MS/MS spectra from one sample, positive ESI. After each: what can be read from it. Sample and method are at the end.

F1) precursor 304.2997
1. 57.071	1%
2. 58.066	34% [C3H8N+]
3. 59.069	2%
4. 65.039	4% [C5H5+]
5. 91.055	100% [C7H7+]
6. 92.058	9%
7. 212.237	15% [C14H30N+ (loss of C7H8)]
8. 213.240	3%
9. 304.300	93% [C21H38N+ (precursor)]
Annotation: [M]+ of C21H38N: Benzododecinium, CCCCCCCCCCCC[N+](C)(C)Cc1ccccc1, or an isomer much like it. Retention time: 11.7 min.
Structure candidates for C21H38N [M]+, most likely first: Benzododecinium, CCCCCCCCCCCC[N+](C)(C)Cc1ccccc1, p=0.96 | not listed, p=0.04

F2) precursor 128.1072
1. 55.055	32% [C4H7+ (loss of C3H7NO)]
2. 58.066	75% [C3H8N+ (loss of C4H6O)]
3. 69.071	11% [C5H9+ (loss of C2H5NO)]
4. 83.086	10% [C6H11+ (loss of CH3NO)]
5. 86.097	30% [C5H12N+ (loss of C2H2O)]
6. 98.097	8% [C6H12N+ (loss of CH2O)]
7. 100.113	6% [C6H14N+ (loss of CO)]
8. 110.097	11% [C7H12N+ (loss of H2O)]
9. 128.107	100% [C7H14NO+ (precursor)]
Annotation: The ion is C7H14NO+. Retention time: 11.6 min.

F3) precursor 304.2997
1. 57.071	1%
2. 58.066	36% [C3H8N+]
3. 65.039	4%
4. 91.055	100% [C7H7+]
5. 92.058	6%
6. 212.237	16% [C14H30N+ (loss of C7H8)]
7. 213.240	2%
8. 304.300	99% [C21H38N+ (precursor)]
Annotation: [M]+ of C21H38N: Benzododecinium, CCCCCCCCCCCC[N+](C)(C)Cc1ccccc1, or an isomer much like it. Likely class: Benzene and substituted derivatives. Retention time: 11.7 min.
Structure candidates for C21H38N [M]+, most likely first: Benzododecinium, CCCCCCCCCCCC[N+](C)(C)Cc1ccccc1, p=0.97 | not listed, p=0.03

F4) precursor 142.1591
1. 55.055	4% [C4H7+ (loss of C5H13N)]
2. 58.066	26% [C3H8N+ (loss of C6H12)]
3. 59.069	1%
4. 69.071	1%
5. 100.113	8% [C6H14N+ (loss of C3H6)]
6. 142.159	100% [C9H20N+ (precursor)]
Annotation: The ion is C9H20N+. Retention time: 11.6 min.

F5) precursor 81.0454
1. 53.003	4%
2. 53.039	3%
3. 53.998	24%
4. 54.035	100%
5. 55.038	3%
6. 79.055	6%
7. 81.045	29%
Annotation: Unknown. Retention time: 11.6 min.

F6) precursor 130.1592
1. 53.003	7%
2. 57.071	34% [C4H9+ (loss of C4H11N)]
3. 58.066	13% [C3H8N+ (loss of C5H12)]
4. 72.081	7% [C4H10N+ (loss of C4H10)]
5. 74.097	2%
6. 75.056	3%
7. 85.102	50% [C6H13+ (loss of C2H7N)]
8. 86.097	2% [C5H12N+ (loss of C3H8)]
9. 86.105	3%
10. 103.087	7%
11. 130.159	100% [C8H20N+ (precursor)]
Annotation: The ion is C8H20N+. Likely class: Organonitrogen compounds. Retention time: 11.6 min.

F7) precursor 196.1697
1. 53.003	5% [C3HO+]
2. 55.019	7% [C3H3O+]
3. 55.055	100% [C4H7+]
4. 56.059	8%
5. 57.071	41% [C4H9+]
6. 58.066	6% [C3H8N+]
7. 67.055	27% [C5H7+]
8. 68.058	8%
9. 69.071	50% [C5H9+]
10. 70.066	6% [C4H8N+]
11. 70.074	11%
12. 72.045	5% [C3H6NO+]
13. 79.055	20% [C6H7+]
14. 81.070	22% [C6H9+]
15. 82.074	11%
16. 83.086	31% [C6H11+]
17. 84.045	9% [C4H6NO+]
18. 85.048	5%
19. 85.065	5% [C5H9O+]
20. 93.070	6% [C7H9+]
21. 95.086	10% [C7H11+]
22. 96.090	10%
23. 100.076	6% [C5H10NO+ (loss of C7H12)]
24. 100.113	6% [C6H14N+ (loss of C6H8O)]
25. 121.101	6% [C9H13+ (loss of C3H9NO)]
26. 138.128	9% [C9H16N+ (loss of C3H6O)]
27. 158.154	8% [C9H20NO+ (loss of C3H2)]
28. 179.157	5%
Annotation: The ion is C12H22NO+. Possibly formed in the source. Retention time: 11.7 min.

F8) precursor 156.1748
1. 55.055	30% [C4H7+]
2. 56.058	4%
3. 57.071	17% [C4H9+ (loss of C6H13N)]
4. 58.066	19% [C3H8N+ (loss of C7H14)]
5. 59.050	14%
6. 59.069	5%
7. 67.055	5% [C5H7+ (loss of C5H15N)]
8. 69.071	30% [C5H9+ (loss of C5H13N)]
9. 70.066	5% [C4H8N+ (loss of C6H14)]
10. 74.061	4%
11. 74.097	6% [C4H12N+ (loss of C6H10)]
12. 83.086	4% [C6H11+ (loss of C4H11N)]
13. 84.081	7% [C5H10N+ (loss of C5H12)]
14. 95.050	7%
15. 95.086	14%
16. 96.081	5%
17. 97.065	7%
18. 97.102	38% [C7H13+ (loss of C3H9N)]
19. 98.097	5% [C6H12N+ (loss of C4H10)]
20. 100.112	9% [C6H14N+ (loss of C4H8)]
21. 102.092	7%
22. 111.117	12% [C8H15+ (loss of C2H7N)]
23. 116.144	5% [C7H18N+ (loss of C3H4)]
24. 126.128	100% [C8H16N+ (loss of C2H6)]
25. 127.131	7%
26. 139.111	6%
27. 140.143	33% [C9H18N+ (loss of CH4)]
28. 141.152	13%
Annotation: The ion is C10H22N+. Retention time: 11.6 min.

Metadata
Organism listed for the study: Water
Study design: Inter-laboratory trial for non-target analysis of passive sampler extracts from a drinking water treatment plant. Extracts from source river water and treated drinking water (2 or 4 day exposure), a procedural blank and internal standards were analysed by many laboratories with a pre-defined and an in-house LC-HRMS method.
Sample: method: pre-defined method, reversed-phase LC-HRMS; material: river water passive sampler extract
Tags: Network
